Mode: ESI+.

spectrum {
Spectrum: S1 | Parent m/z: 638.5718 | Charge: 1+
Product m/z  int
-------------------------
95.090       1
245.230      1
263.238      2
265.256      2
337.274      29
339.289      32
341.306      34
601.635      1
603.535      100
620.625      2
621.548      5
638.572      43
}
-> Fragments are those of a diacylglycerol. Mass fits DG 36:2, C39H72O5, as [M+NH4]+. tR 8.1 min.
Annotated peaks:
  337.274 C21H37O3+
  339.289 C21H39O3+
  341.306 C21H41O3+
  603.535 C39H71O4+ (H2O + NH3 lost)
  621.548 C39H73O5+ (NH3 lost)
  638.572 precursor

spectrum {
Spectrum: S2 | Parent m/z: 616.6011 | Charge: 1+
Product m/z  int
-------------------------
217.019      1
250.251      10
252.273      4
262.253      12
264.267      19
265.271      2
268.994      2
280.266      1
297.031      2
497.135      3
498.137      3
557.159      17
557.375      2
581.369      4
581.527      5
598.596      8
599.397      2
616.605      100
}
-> Cer 41:2;O2, C41H79NO3, [M+H-H2O]+; ceramide by its class-specific fragments. tR 8.3 min.
Annotated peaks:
  262.253 C18H32N+
  264.267 C18H34N+
  598.596 C41H76NO+ (H2O lost)
  616.605 precursor

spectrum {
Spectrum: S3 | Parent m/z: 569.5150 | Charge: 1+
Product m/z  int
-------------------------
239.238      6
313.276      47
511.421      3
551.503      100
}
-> Best ion formula, uncertain: C35H69O5+. tR 7.9 min.
Annotated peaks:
  239.238 C16H31O+
  313.276 C19H37O3+
  551.503 C35H67O4+ (H2O lost)

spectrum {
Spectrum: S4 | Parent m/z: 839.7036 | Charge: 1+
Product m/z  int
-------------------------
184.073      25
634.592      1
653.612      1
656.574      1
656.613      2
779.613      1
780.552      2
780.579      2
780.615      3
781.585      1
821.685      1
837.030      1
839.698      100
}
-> SM 44:3;O2, C49H95N2O6P, [M+H]+; sphingomyelin by its class-specific fragments. tR 7.8 min.
Annotated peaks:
  184.073 C5H15NO4P+
  656.574 C39H79NO4P+
  839.698 precursor

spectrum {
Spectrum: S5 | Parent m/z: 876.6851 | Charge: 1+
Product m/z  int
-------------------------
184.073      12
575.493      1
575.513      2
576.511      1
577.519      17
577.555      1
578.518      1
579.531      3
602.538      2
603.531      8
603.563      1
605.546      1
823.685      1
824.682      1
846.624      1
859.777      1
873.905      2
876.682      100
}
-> ether phosphatidylcholine; PC O-44:6; C52H94NO7P; [M+H]+. tR 7.9 min.
Annotated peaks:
  184.073 C5H15NO4P+
  577.519 C37H69O4+
  577.555 C38H73O3+
  578.518 C36H68NO4+
  579.531 C37H71O4+
  876.682 precursor

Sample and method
Source given for the study: Homo sapiens/Rattus norvegicus
Sample: method: QTOF positive mode
Study: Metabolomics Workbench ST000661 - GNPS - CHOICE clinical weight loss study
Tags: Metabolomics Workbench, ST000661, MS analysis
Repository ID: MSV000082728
